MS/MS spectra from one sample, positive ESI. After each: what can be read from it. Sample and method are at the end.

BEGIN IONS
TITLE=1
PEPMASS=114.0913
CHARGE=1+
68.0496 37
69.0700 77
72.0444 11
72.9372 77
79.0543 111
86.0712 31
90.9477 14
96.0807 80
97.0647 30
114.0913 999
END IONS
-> Ion C6H12NO+, likely [M+H]+ of C6H11NO; structure open. Estimated probability 0.77. Retention time: 121 s.
Peaks: 68.0496 C4H6N+ (C2H6O lost) | 69.0700 C5H9+ (CH3NO lost) | 72.0444 C3H6NO+ (C3H6 lost) | 79.0543 C6H7+ (H2O + NH3 lost) | 96.0807 C6H10N+ (H2O lost) | 97.0647 C6H9O+ (NH3 lost) | 114.0913 precursor
Chance of each structure: Caprolactam, OC1=NCCCCC1 as [M+H]+ (0.36) | Aminocaproic acid, NCCCCCC(=O)O as [M+H-H2O]+ (0.04) | other (0.60)

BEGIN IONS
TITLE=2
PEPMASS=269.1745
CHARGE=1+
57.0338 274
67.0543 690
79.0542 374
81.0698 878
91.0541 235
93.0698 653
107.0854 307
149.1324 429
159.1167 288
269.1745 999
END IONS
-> Composition C15H25O4+; not identified further. Estimated probability 1.00. Retention time: 152 s.
Peaks: 57.0338 C3H5O+ | 67.0543 C5H7+ | 79.0542 C6H7+ | 81.0698 C6H9+ | 91.0541 C7H7+ | 93.0698 C7H9+ | 107.0854 C8H11+ | 149.1324 C11H17+ | 159.1167 C12H15+ | 269.1745 precursor

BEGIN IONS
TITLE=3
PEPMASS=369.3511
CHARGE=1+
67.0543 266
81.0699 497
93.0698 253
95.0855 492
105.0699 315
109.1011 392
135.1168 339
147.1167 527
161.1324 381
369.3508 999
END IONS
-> Level 4: C27H45+. Retention time: 142 s.
Peaks: 67.0543 C5H7+ | 81.0699 C6H9+ | 93.0698 C7H9+ | 95.0855 C7H11+ | 105.0699 C8H9+ | 109.1011 C8H13+ | 135.1168 C10H15+ | 147.1167 C11H15+ | 161.1324 C12H17+ | 369.3508 precursor

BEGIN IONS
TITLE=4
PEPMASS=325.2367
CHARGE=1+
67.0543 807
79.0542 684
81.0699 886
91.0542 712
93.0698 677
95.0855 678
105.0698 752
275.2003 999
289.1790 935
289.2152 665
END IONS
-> Composition C19H33O4+; not identified further. Estimated probability 1.00. Retention time: 155 s.
Peaks: 67.0543 C5H7+ | 79.0542 C6H7+ | 81.0699 C6H9+ | 91.0542 C7H7+ | 93.0698 C7H9+ | 95.0855 C7H11+ | 105.0698 C8H9+ | 275.2003 C18H27O2+ (CH6O2 lost) | 289.2152 C19H29O2+ (2 H2O lost)

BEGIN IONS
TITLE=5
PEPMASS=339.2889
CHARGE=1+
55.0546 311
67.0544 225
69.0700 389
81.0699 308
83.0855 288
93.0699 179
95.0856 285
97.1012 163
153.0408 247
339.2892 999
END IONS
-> The ion is best explained as C21H39O3+. Retention time: 121 s.
Peaks: 55.0546 C4H7+ | 67.0544 C5H7+ | 69.0700 C5H9+ | 81.0699 C6H9+ | 83.0855 C6H11+ | 93.0699 C7H9+ | 95.0856 C7H11+ | 97.1012 C7H13+ | 339.2892 precursor

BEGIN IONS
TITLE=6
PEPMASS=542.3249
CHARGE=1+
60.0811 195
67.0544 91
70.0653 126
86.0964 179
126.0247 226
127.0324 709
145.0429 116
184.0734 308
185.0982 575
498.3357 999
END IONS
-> lysophosphatidylcholine; LPC 20:5; C28H48NO7P; [M+H]+. Retention time: 146 s.
Peaks: 60.0811 C3H10N+ | 67.0544 C5H7+ | 70.0653 C4H8N+ | 86.0964 C5H12N+ | 184.0734 C5H15NO4P+ | 498.3357 C27H49NO5P+ (CO2 lost)

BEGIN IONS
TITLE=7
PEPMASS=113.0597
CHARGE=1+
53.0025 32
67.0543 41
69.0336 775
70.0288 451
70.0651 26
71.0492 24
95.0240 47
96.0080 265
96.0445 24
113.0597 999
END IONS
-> Composition C6H9O2+; not identified further. Estimated probability 0.99. Retention time: 124 s.
Peaks: 53.0025 C3HO+ (C3H8O lost) | 67.0543 C5H7+ (CH2O2 lost) | 69.0336 C4H5O+ (C2H4O lost) | 113.0597 precursor
Chance of each structure for C6H10O3 [M+H-H2O]+: (Hydroxyethyl)methacrylate, C=C(C)C(=O)OCCO (0.30) | other (0.70)

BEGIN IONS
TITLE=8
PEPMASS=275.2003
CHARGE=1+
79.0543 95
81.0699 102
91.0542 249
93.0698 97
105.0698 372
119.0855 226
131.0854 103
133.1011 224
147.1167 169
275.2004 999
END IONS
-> Composition C18H27O2+; not identified further. Estimated probability 1.00. Retention time: 150 s.
Peaks: 79.0543 C6H7+ | 81.0699 C6H9+ | 91.0542 C7H7+ | 93.0698 C7H9+ | 105.0698 C8H9+ | 119.0855 C9H11+ | 131.0854 C10H11+ | 133.1011 C10H13+ | 147.1167 C11H15+ | 275.2004 precursor

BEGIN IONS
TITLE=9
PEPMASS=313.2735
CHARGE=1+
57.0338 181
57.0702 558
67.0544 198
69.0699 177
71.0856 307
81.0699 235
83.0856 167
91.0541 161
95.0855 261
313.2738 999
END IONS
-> Composition C19H37O3+; not identified further. Likely class: Glycerolipids. Estimated probability 1.00. Retention time: 118 s.
Peaks: 57.0338 C3H5O+ | 57.0702 C4H9+ | 67.0544 C5H7+ | 69.0699 C5H9+ | 71.0856 C5H11+ | 81.0699 C6H9+ | 83.0856 C6H11+ | 91.0541 C7H7+ | 95.0855 C7H11+ | 313.2738 precursor

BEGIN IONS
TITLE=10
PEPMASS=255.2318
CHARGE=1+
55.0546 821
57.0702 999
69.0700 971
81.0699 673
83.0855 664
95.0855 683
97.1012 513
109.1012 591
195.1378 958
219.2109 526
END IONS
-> Composition C16H31O2+; not identified further. Estimated probability 1.00. Retention time: 121 s.
Peaks: 55.0546 C4H7+ | 57.0702 C4H9+ | 69.0700 C5H9+ | 81.0699 C6H9+ | 83.0855 C6H11+ | 95.0855 C7H11+ | 97.1012 C7H13+ | 109.1012 C8H13+ | 219.2109 C16H27+ (2 H2O lost)

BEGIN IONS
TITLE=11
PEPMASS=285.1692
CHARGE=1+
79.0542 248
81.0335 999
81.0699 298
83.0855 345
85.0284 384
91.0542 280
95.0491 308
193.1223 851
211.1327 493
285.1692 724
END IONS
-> Composition C15H25O5+; not identified further. Likely class: Fatty Acyls. Estimated probability 1.00. Retention time: 156 s.
Peaks: 79.0542 C6H7+ | 81.0335 C5H5O+ | 81.0699 C6H9+ | 83.0855 C6H11+ | 85.0284 C4H5O2+ | 91.0542 C7H7+ | 95.0491 C6H7O+ | 193.1223 C12H17O2+ (C3H8O3 lost) | 211.1327 C12H19O3+ (C3H6O2 lost) | 285.1692 precursor

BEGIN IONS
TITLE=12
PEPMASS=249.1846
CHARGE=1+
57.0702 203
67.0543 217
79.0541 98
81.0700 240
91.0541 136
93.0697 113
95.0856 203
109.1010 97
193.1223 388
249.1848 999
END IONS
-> Ion C16H25O2+, likely [M+H]+ of C16H24O2; structure open. Estimated probability 0.85. Retention time: 114 s.
Peaks: 57.0702 C4H9+ | 67.0543 C5H7+ | 79.0541 C6H7+ | 81.0700 C6H9+ | 91.0541 C7H7+ | 93.0697 C7H9+ | 95.0856 C7H11+ | 109.1010 C8H13+ | 193.1223 C12H17O2+ (C4H8 lost) | 249.1848 precursor
Chance of each structure for C16H24O2 [M+H]+: 3',5'-Bis(tert-butyl)-4'-hydroxyacetophenone, CC(=O)c1cc(C(C)(C)C)c(O)c(C(C)(C)C)c1 (0.14) | 1-(3,5-ditert-butyl-2-hydroxyphenyl)ethanone, CC(=O)c1cc(C(C)(C)C)cc(C(C)(C)C)c1O (0.05) | other (0.81)

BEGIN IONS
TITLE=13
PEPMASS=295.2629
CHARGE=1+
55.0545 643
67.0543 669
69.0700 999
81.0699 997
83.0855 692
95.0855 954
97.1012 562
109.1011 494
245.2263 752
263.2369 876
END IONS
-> [M+H-H2O]+ of FA 18:1;O methyl ester, C19H36O3; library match, given at the level the spectrum supports. The places of the oxygens and of any double bond are not determined. Retention time: 118 s.
Peaks: 55.0545 C4H7+ | 67.0543 C5H7+ | 69.0700 C5H9+ | 81.0699 C6H9+ | 83.0855 C6H11+ | 95.0855 C7H11+ | 97.1012 C7H13+ | 109.1011 C8H13+ | 245.2263 C18H29+ (CH6O2 lost) | 263.2369 C18H31O+ (CH4O lost)

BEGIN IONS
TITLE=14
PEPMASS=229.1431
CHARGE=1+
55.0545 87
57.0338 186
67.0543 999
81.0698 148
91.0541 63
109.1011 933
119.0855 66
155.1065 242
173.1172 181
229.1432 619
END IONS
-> Composition C12H21O4+; not identified further. Estimated probability 1.00. Retention time: 152 s.
Peaks: 55.0545 C4H7+ | 57.0338 C3H5O+ | 67.0543 C5H7+ | 81.0698 C6H9+ | 91.0541 C7H7+ | 109.1011 C8H13+ | 119.0855 C9H11+ | 155.1065 C9H15O2+ (C3H6O2 lost) | 173.1172 C9H17O3+ (C3H4O lost) | 229.1432 precursor

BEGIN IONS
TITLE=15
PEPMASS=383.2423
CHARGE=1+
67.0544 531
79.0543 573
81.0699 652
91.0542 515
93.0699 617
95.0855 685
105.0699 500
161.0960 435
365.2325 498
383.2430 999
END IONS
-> Ion C21H35O6+, likely [M+H]+ of C21H34O6; structure open. Estimated probability 0.79. Retention time: 151 s.
Peaks: 67.0544 C5H7+ | 79.0543 C6H7+ | 81.0699 C6H9+ | 91.0542 C7H7+ | 93.0699 C7H9+ | 95.0855 C7H11+ | 105.0699 C8H9+ | 161.0960 C11H13O+ | 365.2325 C21H33O5+ (H2O lost) | 383.2430 precursor

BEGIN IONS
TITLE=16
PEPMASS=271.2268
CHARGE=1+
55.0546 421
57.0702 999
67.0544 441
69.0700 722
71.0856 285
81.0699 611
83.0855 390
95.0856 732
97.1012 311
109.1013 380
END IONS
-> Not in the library, but it fragments like FA 14:1 offset by +44.0262 = +C2H4O. Likely C16H30O3, observed as [M+H]+. The formula is firmer than the structure. Retention time: 119 s.
Peaks: 55.0546 C4H7+ | 57.0702 C4H9+ | 67.0544 C5H7+ | 69.0700 C5H9+ | 71.0856 C5H11+ | 81.0699 C6H9+ | 83.0855 C6H11+ | 95.0856 C7H11+ | 97.1012 C7H13+ | 109.1013 C8H13+

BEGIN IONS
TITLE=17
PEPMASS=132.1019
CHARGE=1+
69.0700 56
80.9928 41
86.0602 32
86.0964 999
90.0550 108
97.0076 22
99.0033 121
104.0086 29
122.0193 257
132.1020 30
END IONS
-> Ion C6H14NO2+, likely [M+H]+ of C6H13NO2; structure open. Estimated probability 0.99. Retention time: 120 s.
Peaks: 69.0700 C5H9+ (CH5NO2 lost) | 86.0964 C5H12N+ (CH2O2 lost) | 90.0550 C3H8NO2+ (C3H6 lost) | 132.1020 precursor
Chance of each structure for C6H13NO2 [M+H]+: Leucine, CC(C)CC(N)C(=O)O (0.21) | Isoleucine, CCC(C)C(N)C(=O)O (0.13) | Norleucine, CCCCC(N)C(=O)O (0.03) | other (0.63)

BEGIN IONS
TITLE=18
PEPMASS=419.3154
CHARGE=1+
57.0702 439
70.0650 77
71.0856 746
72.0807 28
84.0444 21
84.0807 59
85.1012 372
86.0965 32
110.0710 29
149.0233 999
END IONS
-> Precursor ion composition C26H43O4+; no structure assigned. Retention time: 120 s.
Peaks: 57.0702 C4H9+ | 71.0856 C5H11+ | 85.1012 C6H13+ | 149.0233 C8H5O3+

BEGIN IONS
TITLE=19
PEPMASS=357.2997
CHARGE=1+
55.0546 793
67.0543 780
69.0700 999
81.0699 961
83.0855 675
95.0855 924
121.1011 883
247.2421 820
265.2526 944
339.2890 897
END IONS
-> [M+H]+ of MG 18:1, C21H40O4. Estimated probability 0.97. Retention time: 112 s.
Peaks: 55.0546 C4H7+ | 67.0543 C5H7+ | 69.0700 C5H9+ | 81.0699 C6H9+ | 83.0855 C6H11+ | 95.0855 C7H11+ | 247.2421 C18H31+ | 265.2526 C18H33O+ (C3H8O3 lost) | 339.2890 C21H39O3+ (H2O lost)

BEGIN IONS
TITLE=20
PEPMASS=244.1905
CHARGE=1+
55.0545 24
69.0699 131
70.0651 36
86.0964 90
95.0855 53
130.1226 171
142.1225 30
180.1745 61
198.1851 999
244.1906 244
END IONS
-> Ion C13H26NO3+, likely [M+H]+ of C13H25NO3; structure open. Estimated probability 0.98. Retention time: 144 s.
Peaks: 69.0699 C5H9+ | 86.0964 C5H12N+ | 95.0855 C7H11+ | 130.1226 C7H16NO+ | 180.1745 C12H22N+ (CH2O2 + H2O lost) | 198.1851 C12H24NO+ (CH2O2 lost) | 244.1906 precursor

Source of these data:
Species: Mus musculus
Instrument: Q Exactive
Preparation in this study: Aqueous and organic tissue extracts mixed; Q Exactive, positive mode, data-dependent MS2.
Extract: aqueous and organic extracts mixed
Method: Q Exactive, positive mode, ddMS2
Material: oesophagus tissue
Data set: Mice GIMap Oesophagus Positive
Repository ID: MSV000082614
